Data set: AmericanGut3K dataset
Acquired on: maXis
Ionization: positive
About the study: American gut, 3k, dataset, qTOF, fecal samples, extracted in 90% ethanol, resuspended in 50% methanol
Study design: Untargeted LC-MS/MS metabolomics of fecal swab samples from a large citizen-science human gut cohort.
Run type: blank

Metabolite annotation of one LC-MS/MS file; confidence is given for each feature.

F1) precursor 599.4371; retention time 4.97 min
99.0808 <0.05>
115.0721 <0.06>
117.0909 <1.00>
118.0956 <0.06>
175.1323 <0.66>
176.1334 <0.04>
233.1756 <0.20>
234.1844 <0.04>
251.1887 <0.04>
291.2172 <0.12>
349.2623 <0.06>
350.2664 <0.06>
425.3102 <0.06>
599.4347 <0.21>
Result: PPG (10), CC(O)COC(C)COC(C)COC(C)COC(C)COC(C)COC(C)COC(C)COC(C)COC(C)CO or a close isomer (C30H62O11, [M+H]+). Class: Organooxygen compounds.
Candidates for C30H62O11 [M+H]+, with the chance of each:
- 0.42 PPG (10), CC(O)COC(C)COC(C)COC(C)COC(C)COC(C)COC(C)COC(C)COC(C)COC(C)CO
- 0.13 CC(O)COC(C)COC(C)COC(C)COC(C)COCC(C)OCC(C)OCC(C)OCC(C)OCC(C)O
- 0.45 not listed
Peak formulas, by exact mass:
- 99.0808 = C6H11O+
- 117.0909 = C6H13O2+
- 175.1323 = C9H19O3+
- 233.1756 = C12H25O4+
- 291.2172 = C15H31O5+
- 425.3102 = C21H45O8+
- 599.4347 = C30H63O11+ (precursor)

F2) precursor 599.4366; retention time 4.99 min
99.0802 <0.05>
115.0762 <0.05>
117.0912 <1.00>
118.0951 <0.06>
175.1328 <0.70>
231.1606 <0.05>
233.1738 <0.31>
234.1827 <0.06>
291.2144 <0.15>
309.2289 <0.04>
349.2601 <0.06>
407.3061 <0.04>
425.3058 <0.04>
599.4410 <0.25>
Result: PPG (10), CC(O)COC(C)COC(C)COC(C)COC(C)COC(C)COC(C)COC(C)COC(C)COC(C)CO or a close isomer (C30H62O11, [M+H]+).
Candidates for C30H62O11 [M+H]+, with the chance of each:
- 0.43 PPG (10), CC(O)COC(C)COC(C)COC(C)COC(C)COC(C)COC(C)COC(C)COC(C)COC(C)CO
- 0.13 CC(O)COC(C)COC(C)COC(C)COC(C)COCC(C)OCC(C)OCC(C)OCC(C)OCC(C)O
- 0.44 not listed
Peak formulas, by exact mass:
- 99.0802 = C6H11O+
- 117.0912 = C6H13O2+
- 175.1328 = C9H19O3+
- 233.1738 = C12H25O4+
- 291.2144 = C15H31O5+
- 599.4410 = C30H63O11+ (precursor)

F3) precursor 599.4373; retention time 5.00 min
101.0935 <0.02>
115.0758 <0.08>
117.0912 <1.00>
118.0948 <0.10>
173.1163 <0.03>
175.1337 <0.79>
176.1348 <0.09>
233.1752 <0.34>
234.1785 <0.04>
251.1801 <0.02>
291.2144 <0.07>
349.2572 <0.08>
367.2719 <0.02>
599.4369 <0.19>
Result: PPG (10), CC(O)COC(C)COC(C)COC(C)COC(C)COC(C)COC(C)COC(C)COC(C)COC(C)CO or a close isomer (C30H62O11, [M+H]+). Class: Organooxygen compounds.
Candidates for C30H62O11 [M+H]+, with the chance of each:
- 0.49 PPG (10), CC(O)COC(C)COC(C)COC(C)COC(C)COC(C)COC(C)COC(C)COC(C)COC(C)CO
- 0.09 CC(O)COC(C)COC(C)COC(C)COC(C)COCC(C)OCC(C)OCC(C)OCC(C)OCC(C)O
- 0.42 not listed
Peak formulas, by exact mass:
- 115.0758 = C6H11O2+
- 117.0912 = C6H13O2+
- 233.1752 = C12H25O4+
- 291.2144 = C15H31O5+
- 349.2572 = C18H37O6+
- 599.4369 = C30H63O11+ (precursor)

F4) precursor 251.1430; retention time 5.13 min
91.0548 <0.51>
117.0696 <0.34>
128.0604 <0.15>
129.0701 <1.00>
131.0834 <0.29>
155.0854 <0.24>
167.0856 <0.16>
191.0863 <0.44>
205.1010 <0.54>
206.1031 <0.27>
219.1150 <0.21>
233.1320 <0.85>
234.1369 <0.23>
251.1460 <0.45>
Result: Ion formula C18H19O+; adduct and structure open.
Peak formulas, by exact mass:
- 91.0548 = C7H7+
- 117.0696 = C9H9+
- 129.0701 = C10H9+
- 155.0854 = C12H11+
- 167.0856 = C13H11+
- 191.0863 = C15H11+
- 205.1010 = C16H13+
- 219.1150 = C17H15+
- 233.1320 = C18H17+

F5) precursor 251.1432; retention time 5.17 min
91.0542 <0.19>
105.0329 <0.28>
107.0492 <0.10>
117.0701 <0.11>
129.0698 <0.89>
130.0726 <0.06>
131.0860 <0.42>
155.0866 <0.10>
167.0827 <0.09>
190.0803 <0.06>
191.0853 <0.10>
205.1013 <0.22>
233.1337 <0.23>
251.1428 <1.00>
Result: Ion formula C18H19O+; adduct and structure open.
Candidates, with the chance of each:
- 0.06 2,2-diphenylcyclohexan-1-one, O=C1CCCCC1(c1ccccc1)c1ccccc1 as [M+H]+
- 0.04 3,6-diphenylcyclohexane-1,2-diol, OC1C(c2ccccc2)CCC(c2ccccc2)C1O as [M+H-H2O]+
- 0.90 not listed
Peak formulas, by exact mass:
- 91.0542 = C7H7+
- 105.0329 = C7H5O+
- 107.0492 = C7H7O+
- 117.0701 = C9H9+
- 129.0698 = C10H9+
- 131.0860 = C10H11+
- 191.0853 = C15H11+
- 205.1013 = C16H13+
- 251.1428 = C18H19O+ (precursor)

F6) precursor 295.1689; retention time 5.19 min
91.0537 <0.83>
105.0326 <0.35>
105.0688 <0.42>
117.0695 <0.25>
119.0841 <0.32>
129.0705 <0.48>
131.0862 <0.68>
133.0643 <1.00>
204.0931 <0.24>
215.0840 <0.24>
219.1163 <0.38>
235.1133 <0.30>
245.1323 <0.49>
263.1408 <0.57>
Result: Ion formula probably C20H23O2+.
Peak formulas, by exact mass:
- 91.0537 = C7H7+
- 105.0326 = C7H5O+
- 105.0688 = C8H9+
- 117.0695 = C9H9+
- 129.0705 = C10H9+
- 131.0862 = C10H11+
- 133.0643 = C9H9O+
- 204.0931 = C16H12+•
- 215.0840 = C17H11+
- 219.1163 = C17H15+
- 245.1323 = C19H17+
- 263.1408 = C19H19O+

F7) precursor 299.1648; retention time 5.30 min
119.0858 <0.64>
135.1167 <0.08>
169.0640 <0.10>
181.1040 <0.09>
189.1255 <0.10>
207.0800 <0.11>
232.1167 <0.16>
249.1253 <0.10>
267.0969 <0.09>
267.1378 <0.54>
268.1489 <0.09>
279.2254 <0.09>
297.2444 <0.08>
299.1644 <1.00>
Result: Ion formula C19H23O3+; adduct and structure open.
Peak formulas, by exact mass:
- 119.0858 = C9H11+
- 135.1167 = C10H15+
- 169.0640 = C12H9O+
- 249.1253 = C18H17O+
- 267.1378 = C18H19O2+
- 299.1644 = C19H23O3+ (precursor)

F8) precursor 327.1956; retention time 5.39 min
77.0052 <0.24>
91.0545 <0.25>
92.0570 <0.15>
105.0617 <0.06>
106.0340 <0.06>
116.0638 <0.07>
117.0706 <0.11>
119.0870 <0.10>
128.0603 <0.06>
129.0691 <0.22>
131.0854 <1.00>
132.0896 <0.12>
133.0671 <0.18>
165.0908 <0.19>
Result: Ion formula C21H27O3+; adduct and structure open.
Peak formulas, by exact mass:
- 91.0545 = C7H7+
- 117.0706 = C9H9+
- 129.0691 = C10H9+
- 131.0854 = C10H11+
- 165.0908 = C10H13O2+

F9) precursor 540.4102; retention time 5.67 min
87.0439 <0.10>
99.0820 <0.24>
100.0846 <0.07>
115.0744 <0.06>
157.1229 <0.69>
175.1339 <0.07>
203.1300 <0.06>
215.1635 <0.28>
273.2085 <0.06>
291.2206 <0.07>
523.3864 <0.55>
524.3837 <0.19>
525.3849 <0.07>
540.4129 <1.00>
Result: C27H58NO9+; most likely C27H54O9 as [M+NH4]+. No structure assigned.
Candidates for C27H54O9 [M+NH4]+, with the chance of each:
- 0.14 C=CCOCC(C)OCC(C)OCC(C)OCC(C)OCC(C)OCC(C)OCC(C)OCC(C)O (in silico)
- 0.08 CCC(C)(C)C(=O)OCCCOCCCOCCCOCCCOCCCOCCCOCCCO
- 0.06 C=CCOC(C)COC(C)COC(C)COC(C)COC(C)COC(C)COC(C)COC(C)CO (in silico)
- 0.72 not listed
Peak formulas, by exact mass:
- 87.0439 = C4H7O2+
- 115.0744 = C6H11O2+
- 157.1229 = C9H17O2+
- 215.1635 = C12H23O3+
- 523.3864 = C27H55O9+
- 540.4129 = C27H58NO9+ (precursor)

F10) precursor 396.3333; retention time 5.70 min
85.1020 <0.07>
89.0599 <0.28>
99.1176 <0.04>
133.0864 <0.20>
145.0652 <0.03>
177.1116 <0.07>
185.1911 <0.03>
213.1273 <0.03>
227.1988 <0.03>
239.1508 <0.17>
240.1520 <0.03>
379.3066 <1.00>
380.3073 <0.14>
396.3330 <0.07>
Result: C20H46NO6+; most likely C20H42O6 as [M+NH4]+. No structure assigned. Class: Organooxygen compounds.
Candidates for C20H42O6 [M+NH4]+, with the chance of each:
- 0.35 2-[2-[2-[2-(2-decoxyethoxy)ethoxy]ethoxy]ethoxy]ethanol, CCCCCCCCCCOCCOCCOCCOCCOCCO
- 0.11 CC(C)CCCCCCCOCCOCCOCCOCCOCCO
- 0.05 CCCCCCC(C)CCOCCOCCOCCOCCOCCO
- 0.05 CCCCC(C)CCCCOCCOCCOCCOCCOCCO
- 0.05 CCCCCCCC(C)COCCOCCOCCOCCOCCO
- 0.39 not listed
Peak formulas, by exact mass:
- 85.1020 = C6H13+
- 89.0599 = C4H9O2+
- 133.0864 = C6H13O3+
- 177.1116 = C8H17O4+
- 379.3066 = C20H43O6+
- 396.3330 = C20H46NO6+ (precursor)

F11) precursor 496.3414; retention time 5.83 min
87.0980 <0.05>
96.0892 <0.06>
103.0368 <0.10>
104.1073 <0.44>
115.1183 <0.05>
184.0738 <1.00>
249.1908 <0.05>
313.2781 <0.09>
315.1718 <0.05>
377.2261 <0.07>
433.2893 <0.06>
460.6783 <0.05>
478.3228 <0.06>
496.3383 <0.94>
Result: Lipid: LPC 16:0 (C24H50NO7P, [M+H]+).
Peak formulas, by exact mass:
- 104.1073 = C5H14NO+
- 184.0738 = C5H15NO4P+
- 496.3383 = C24H51NO7P+ (precursor)

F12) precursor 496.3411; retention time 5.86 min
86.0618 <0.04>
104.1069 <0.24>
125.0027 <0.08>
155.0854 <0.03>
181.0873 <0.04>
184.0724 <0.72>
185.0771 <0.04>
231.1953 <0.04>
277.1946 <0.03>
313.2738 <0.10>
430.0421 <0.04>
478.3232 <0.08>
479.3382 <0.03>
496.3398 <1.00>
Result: lysophosphatidylcholine; LPC 16:0; C24H50NO7P; [M+H]+. The spectrum gives chain length, not branching or attachment site.
Peak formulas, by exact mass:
- 104.1069 = C5H14NO+
- 155.0854 = C12H11+
- 184.0724 = C5H15NO4P+
- 231.1953 = C13H27O3+
- 313.2738 = C19H37O3+
- 496.3398 = C24H51NO7P+ (precursor)

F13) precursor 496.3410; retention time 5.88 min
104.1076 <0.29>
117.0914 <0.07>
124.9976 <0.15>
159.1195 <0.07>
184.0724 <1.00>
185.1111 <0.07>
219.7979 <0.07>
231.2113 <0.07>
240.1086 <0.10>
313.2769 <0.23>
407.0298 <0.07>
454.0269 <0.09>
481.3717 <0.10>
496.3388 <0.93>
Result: Fragments are those of a lysophosphatidylcholine. Mass fits LPC 16:0, C24H50NO7P, as [M+H]+. The spectrum gives chain length, not branching or attachment site.
Peak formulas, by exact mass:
- 104.1076 = C5H14NO+
- 117.0914 = C6H13O2+
- 184.0724 = C5H15NO4P+
- 231.2113 = C17H27+
- 313.2769 = C22H35N+•
- 496.3388 = C24H51NO7P+ (precursor)

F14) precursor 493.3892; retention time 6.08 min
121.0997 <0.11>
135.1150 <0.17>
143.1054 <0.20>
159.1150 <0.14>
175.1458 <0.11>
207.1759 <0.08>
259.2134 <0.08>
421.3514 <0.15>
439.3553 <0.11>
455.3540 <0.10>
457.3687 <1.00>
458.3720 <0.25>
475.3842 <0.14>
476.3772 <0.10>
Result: Ion formula C30H53O5+; adduct and structure open.
Peak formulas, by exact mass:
- 143.1054 = C8H15O2+
- 439.3553 = C30H47O2+
- 457.3687 = C30H49O3+

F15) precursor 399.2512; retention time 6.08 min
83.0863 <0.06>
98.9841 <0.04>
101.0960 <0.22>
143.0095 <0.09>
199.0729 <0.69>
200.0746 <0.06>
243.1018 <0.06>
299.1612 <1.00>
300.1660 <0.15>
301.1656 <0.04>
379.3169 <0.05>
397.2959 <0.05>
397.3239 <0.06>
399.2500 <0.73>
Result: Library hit: Tri(butoxyethyl)phosphate; C18H39O7P; [M+H]+; CCCCOCCOP(=O)(OCCOCCCC)OCCOCCCC. Class: Organic acids and derivatives > Organic phosphoric acids and derivatives.
Peak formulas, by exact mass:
- 83.0863 = C6H11+
- 98.9841 = H4O4P+
- 101.0960 = C6H13O+ (piece *CCOCCCC)
- 143.0095 = C2H8O5P+
- 199.0729 = C6H16O5P+
- 299.1612 = C12H28O6P+ (piece *OP(=O)(OCCOCCCC)OCCOCCCC)
- 399.2500 = C18H40O7P+ (precursor)

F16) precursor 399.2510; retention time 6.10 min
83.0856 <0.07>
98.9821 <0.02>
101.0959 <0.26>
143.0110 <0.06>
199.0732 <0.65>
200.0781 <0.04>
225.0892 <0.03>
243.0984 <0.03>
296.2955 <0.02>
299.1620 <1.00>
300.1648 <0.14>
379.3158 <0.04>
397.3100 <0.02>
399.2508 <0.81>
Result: Tri(butoxyethyl)phosphate, C18H39O7P, [M+H]+, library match (level 2). SMILES CCCCOCCOP(=O)(OCCOCCCC)OCCOCCCC. (Organic phosphoric acids and derivatives).
Peak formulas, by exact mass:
- 83.0856 = C6H11+
- 101.0959 = C6H13O+ (piece *CCOCCCC)
- 143.0110 = C2H8O5P+
- 199.0732 = C6H16O5P+
- 225.0892 = C8H18O5P+
- 243.0984 = C8H20O6P+
- 299.1620 = C12H28O6P+ (piece *OP(=O)(OCCOCCCC)OCCOCCCC)
- 399.2508 = C18H40O7P+ (precursor)

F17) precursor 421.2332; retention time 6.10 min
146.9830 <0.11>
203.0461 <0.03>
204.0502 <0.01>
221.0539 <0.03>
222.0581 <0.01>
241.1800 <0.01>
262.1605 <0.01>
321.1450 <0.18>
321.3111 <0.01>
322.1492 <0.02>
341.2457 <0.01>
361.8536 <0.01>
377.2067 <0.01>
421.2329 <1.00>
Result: Ion formula C18H39NaO7P+; adduct and structure open. Class: Organic phosphoric acids and derivatives.
Peak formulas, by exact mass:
- 146.9830 = C4H4O4P+
- 221.0539 = C6H15NaO5P+
- 241.1800 = C14H25O3+
- 321.1450 = C12H27NaO6P+
- 421.2329 = C18H39NaO7P+ (precursor)

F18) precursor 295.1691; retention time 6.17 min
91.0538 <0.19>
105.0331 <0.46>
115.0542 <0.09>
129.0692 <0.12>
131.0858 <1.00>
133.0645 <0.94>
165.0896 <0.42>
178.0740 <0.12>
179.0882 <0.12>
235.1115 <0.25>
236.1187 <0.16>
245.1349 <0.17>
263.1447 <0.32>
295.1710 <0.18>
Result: Ion formula C20H23O2+; adduct and structure open.
Peak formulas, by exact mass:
- 91.0538 = C7H7+
- 105.0331 = C7H5O+
- 115.0542 = C9H7+
- 129.0692 = C10H9+
- 131.0858 = C10H11+
- 133.0645 = C9H9O+
- 165.0896 = C10H13O2+
- 235.1115 = C17H15O+
- 236.1187 = C17H16O+•
- 295.1710 = C20H23O2+ (precursor)

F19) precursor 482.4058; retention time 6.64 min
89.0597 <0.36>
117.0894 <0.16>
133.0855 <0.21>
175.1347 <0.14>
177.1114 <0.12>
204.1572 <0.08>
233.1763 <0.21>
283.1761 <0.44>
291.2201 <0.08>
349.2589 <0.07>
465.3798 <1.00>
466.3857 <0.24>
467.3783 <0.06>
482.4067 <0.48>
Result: Ion formula C25H56NO7+; adduct and structure open. Class: Organooxygen compounds.
Peak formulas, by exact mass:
- 175.1347 = C12H17N+•
- 233.1763 = C15H23NO+•
- 283.1761 = C12H27O7+
- 465.3798 = C25H53O7+
- 482.4067 = C25H56NO7+ (precursor)

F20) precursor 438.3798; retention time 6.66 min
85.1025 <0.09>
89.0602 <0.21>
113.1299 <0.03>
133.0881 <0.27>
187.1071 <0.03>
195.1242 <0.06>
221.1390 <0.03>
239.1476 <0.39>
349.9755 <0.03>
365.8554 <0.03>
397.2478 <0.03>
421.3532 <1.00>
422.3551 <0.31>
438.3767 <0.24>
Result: Ion formula C23H52NO6+; adduct and structure open.
Peak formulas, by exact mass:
- 239.1476 = C10H23O6+
- 421.3532 = C23H49O6+
- 438.3767 = C23H52NO6+ (precursor)

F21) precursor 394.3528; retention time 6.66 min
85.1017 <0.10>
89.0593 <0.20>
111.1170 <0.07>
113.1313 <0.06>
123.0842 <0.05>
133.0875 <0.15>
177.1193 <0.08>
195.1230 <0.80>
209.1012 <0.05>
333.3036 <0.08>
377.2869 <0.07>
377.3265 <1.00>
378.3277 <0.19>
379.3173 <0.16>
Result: C21H48NO5+; most likely C21H44O5 as [M+NH4]+. No structure assigned. Class: Organooxygen compounds.
Candidates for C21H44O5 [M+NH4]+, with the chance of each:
- 0.24 2-[2-[2-(2-tridecoxyethoxy)ethoxy]ethoxy]ethanol, CCCCCCCCCCCCCOCCOCCOCCOCCO
- 0.10 2-[2-[2-[2-(11-methyldodecoxy)ethoxy]ethoxy]ethoxy]ethanol, CC(C)CCCCCCCCCCOCCOCCOCCOCCO
- 0.03 CCCCCCCCCC(C)CCOCCOCCOCCOCCO (in silico)
- 0.63 not listed
Peak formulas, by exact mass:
- 85.1017 = C6H13+
- 111.1170 = C8H15+
- 113.1313 = C8H17+
- 195.1230 = C8H19O5+
- 377.3265 = C21H45O5+

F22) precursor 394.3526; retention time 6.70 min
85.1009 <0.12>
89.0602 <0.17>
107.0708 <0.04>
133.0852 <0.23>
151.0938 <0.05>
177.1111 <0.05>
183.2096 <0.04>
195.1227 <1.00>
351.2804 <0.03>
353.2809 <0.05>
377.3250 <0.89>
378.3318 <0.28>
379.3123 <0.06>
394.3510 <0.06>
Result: C21H48NO5+; most likely C21H44O5 as [M+NH4]+. No structure assigned. Class: Organooxygen compounds.
Candidates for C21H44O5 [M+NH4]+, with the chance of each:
- 0.25 2-[2-[2-(2-tridecoxyethoxy)ethoxy]ethoxy]ethanol, CCCCCCCCCCCCCOCCOCCOCCOCCO
- 0.03 2-[2-[2-[2-(11-methyldodecoxy)ethoxy]ethoxy]ethoxy]ethanol, CC(C)CCCCCCCCCCOCCOCCOCCOCCO
- 0.72 not listed
Peak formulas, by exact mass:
- 85.1009 = C6H13+
- 183.2096 = C13H27+
- 195.1227 = C8H19O5+
- 377.3250 = C21H45O5+
- 394.3510 = C21H48NO5+ (precursor)

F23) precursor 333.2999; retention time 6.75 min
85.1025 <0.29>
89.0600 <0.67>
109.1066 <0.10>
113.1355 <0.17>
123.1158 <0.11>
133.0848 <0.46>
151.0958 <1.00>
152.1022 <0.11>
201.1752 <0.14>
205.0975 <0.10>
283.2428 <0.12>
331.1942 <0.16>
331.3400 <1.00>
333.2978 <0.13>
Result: C19H41O4+; most likely C19H40O4 as [M+H]+. No structure assigned. Class: Organooxygen compounds.
Candidates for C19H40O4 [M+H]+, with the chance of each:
- 0.38 2-[2-(2-tridecoxyethoxy)ethoxy]ethanol, CCCCCCCCCCCCCOCCOCCOCCO
- 0.04 2-[2-(2-tridecan-5-yloxyethoxy)ethoxy]ethanol, CCCCCCCCC(CCCC)OCCOCCOCCO
- 0.03 2-[2-[2-(2-pentyloctoxy)ethoxy]ethoxy]ethanol, CCCCCCC(CCCCC)COCCOCCOCCO
- 0.03 2-[2-[2-(11-methyldodecoxy)ethoxy]ethoxy]ethanol, CC(C)CCCCCCCCCCOCCOCCOCCO
- 0.52 not listed
Peak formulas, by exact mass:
- 123.1158 = C9H15+
- 151.0958 = C6H15O4+
- 333.2978 = C19H41O4+ (precursor)

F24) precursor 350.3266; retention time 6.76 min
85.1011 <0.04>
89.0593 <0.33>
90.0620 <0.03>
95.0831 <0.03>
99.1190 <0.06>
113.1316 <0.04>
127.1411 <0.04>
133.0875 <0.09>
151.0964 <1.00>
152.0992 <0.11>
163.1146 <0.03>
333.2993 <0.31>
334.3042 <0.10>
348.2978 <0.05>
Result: C19H44NO4+; most likely C19H40O4 as [M+NH4]+. No structure assigned. Class: Organooxygen compounds.
Candidates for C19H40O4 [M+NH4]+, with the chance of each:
- 0.50 2-[2-(2-tridecoxyethoxy)ethoxy]ethanol, CCCCCCCCCCCCCOCCOCCOCCO
- 0.50 not listed
Peak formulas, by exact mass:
- 151.0964 = C6H15O4+
- 333.2993 = C19H41O4+

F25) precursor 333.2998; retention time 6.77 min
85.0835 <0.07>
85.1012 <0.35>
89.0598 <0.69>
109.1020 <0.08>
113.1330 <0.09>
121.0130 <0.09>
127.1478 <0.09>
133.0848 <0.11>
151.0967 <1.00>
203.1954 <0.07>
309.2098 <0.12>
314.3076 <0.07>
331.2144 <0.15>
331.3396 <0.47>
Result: C19H41O4+; most likely C19H40O4 as [M+H]+. No structure assigned. Class: Organooxygen compounds.
Candidates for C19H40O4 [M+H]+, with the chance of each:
- 0.38 2-[2-(2-tridecoxyethoxy)ethoxy]ethanol, CCCCCCCCCCCCCOCCOCCOCCO
- 0.03 2-[2-[2-(2-pentyloctoxy)ethoxy]ethoxy]ethanol, CCCCCCC(CCCCC)COCCOCCOCCO
- 0.03 2-[2-(2-tridecan-5-yloxyethoxy)ethoxy]ethanol, CCCCCCCCC(CCCC)OCCOCCOCCO
- 0.56 not listed
Peak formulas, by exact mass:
- 85.1012 = C6H13+
- 109.1020 = C8H13+
- 113.1330 = C8H17+
- 127.1478 = C9H19+
- 151.0967 = C6H15O4+

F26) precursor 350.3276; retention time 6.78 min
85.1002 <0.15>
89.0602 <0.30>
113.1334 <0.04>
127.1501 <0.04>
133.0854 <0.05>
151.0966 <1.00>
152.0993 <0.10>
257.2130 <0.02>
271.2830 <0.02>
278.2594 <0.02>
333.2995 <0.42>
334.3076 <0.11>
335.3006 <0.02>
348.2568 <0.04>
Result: C19H44NO4+; most likely C19H40O4 as [M+NH4]+. No structure assigned. Class: Organooxygen compounds.
Candidates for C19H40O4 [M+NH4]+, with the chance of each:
- 0.50 2-[2-(2-tridecoxyethoxy)ethoxy]ethanol, CCCCCCCCCCCCCOCCOCCOCCO
- 0.50 not listed
Peak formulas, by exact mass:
- 85.1002 = C6H13+
- 151.0966 = C6H15O4+
- 333.2995 = C19H41O4+

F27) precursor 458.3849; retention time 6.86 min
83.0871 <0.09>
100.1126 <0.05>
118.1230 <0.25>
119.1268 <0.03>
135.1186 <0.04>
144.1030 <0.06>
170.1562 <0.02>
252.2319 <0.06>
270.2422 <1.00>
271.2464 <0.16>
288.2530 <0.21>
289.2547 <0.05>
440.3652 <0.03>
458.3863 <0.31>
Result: C26H52NO5+; most likely C26H51NO5 as [M+H]+. No structure assigned. Class: Fatty Acyls.
Peak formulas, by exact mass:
- 100.1126 = C6H14N+
- 118.1230 = C6H16NO+
- 252.2319 = C16H30NO+
- 270.2422 = C16H32NO2+
- 288.2530 = C16H34NO3+
- 458.3863 = C26H52NO5+ (precursor)

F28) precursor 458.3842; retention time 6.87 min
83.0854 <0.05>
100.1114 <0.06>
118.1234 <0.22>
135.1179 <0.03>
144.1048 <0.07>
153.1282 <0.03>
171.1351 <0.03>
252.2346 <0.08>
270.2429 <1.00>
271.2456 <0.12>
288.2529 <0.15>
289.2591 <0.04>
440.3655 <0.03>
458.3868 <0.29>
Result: C26H52NO5+; most likely C26H51NO5 as [M+H]+. No structure assigned. Class: Fatty Acyls.
Peak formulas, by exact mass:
- 83.0854 = C6H11+
- 100.1114 = C6H14N+
- 118.1234 = C6H16NO+
- 270.2429 = C16H32NO2+
- 288.2529 = C16H34NO3+
- 458.3868 = C26H52NO5+ (precursor)

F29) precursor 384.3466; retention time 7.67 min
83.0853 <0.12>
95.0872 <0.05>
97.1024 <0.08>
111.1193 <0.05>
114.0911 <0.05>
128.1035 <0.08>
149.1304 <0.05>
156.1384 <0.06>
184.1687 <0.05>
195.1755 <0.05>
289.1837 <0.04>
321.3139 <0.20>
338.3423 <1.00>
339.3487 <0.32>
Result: Ion formula C23H46NO3+; adduct and structure open.
Peak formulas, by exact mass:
- 83.0853 = C6H11+
- 114.0911 = C6H12NO+
- 156.1384 = C9H18NO+
- 184.1687 = C11H22NO+
- 321.3139 = C22H41O+
- 338.3423 = C22H44NO+

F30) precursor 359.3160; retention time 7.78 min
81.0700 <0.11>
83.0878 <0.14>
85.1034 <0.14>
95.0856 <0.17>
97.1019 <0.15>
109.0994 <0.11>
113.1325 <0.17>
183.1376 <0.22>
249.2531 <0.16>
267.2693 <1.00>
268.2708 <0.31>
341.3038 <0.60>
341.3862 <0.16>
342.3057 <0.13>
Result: Ion formula C21H43O4+; adduct and structure open.
Peak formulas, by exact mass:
- 81.0700 = C6H9+
- 95.0856 = C7H11+
- 97.1019 = C7H13+
- 113.1325 = C8H17+
- 183.1376 = C11H19O2+
- 267.2693 = C18H35O+
- 341.3038 = C21H41O3+

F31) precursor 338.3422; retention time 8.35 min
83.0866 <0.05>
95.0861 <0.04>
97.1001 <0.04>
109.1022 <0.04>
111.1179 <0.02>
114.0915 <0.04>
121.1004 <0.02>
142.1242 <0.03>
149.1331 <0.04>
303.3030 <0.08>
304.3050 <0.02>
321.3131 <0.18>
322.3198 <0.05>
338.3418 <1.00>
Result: C22H44NO+; most likely C22H43NO as [M+H]+. No structure assigned. Class: Fatty Acyls.
Peak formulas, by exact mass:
- 95.0861 = C7H11+
- 97.1001 = C7H13+
- 114.0915 = C6H12NO+
- 121.1004 = C9H13+
- 149.1331 = C11H17+
- 303.3030 = C22H39+
- 321.3131 = C22H41O+
- 338.3418 = C22H44NO+ (precursor)

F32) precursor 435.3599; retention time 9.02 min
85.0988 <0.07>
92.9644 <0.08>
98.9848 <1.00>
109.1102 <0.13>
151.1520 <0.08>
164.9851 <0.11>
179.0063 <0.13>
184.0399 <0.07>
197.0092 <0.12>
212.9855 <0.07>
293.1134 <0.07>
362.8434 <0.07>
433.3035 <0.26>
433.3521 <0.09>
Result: Ion formula C24H52O4P+; adduct and structure open. Class: Organic phosphoric acids and derivatives.
Candidates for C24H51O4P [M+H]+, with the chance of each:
- 0.24 Tris(2-ethylhexyl)phosphate, CCCCC(CC)COP(=O)(OCC(CC)CCCC)OCC(CC)CCCC
- 0.06 didodecyl hydrogen phosphate, CCCCCCCCCCCCOP(=O)(O)OCCCCCCCCCCCC
- 0.04 tetracosyl dihydrogen phosphate, CCCCCCCCCCCCCCCCCCCCCCCCOP(=O)(O)O
- 0.04 trioctyl phosphate, CCCCCCCCOP(=O)(OCCCCCCCC)OCCCCCCCC
- 0.62 not listed
Peak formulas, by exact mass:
- 98.9848 = H4O4P+

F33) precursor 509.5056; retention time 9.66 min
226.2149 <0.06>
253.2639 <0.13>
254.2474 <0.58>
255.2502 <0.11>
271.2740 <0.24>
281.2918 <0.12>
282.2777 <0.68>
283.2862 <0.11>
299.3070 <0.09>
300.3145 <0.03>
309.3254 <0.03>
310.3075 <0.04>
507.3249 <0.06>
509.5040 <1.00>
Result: C32H65N2O2+; most likely C32H64N2O2 as [M+H]+. No structure assigned. Class: Fatty Acyls.
Candidates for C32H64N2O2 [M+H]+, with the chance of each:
- 0.50 N-[2-(tetradecanoylamino)ethyl]hexadecanamide, CCCCCCCCCCCCCCCC(=O)NCCNC(=O)CCCCCCCCCCCCC
- 0.50 not listed
Peak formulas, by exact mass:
- 226.2149 = C14H28NO+
- 253.2639 = C16H33N2+
- 254.2474 = C16H32NO+
- 271.2740 = C16H35N2O+
- 282.2777 = C18H36NO+
- 299.3070 = C18H39N2O+
- 509.5040 = C32H65N2O2+ (precursor)
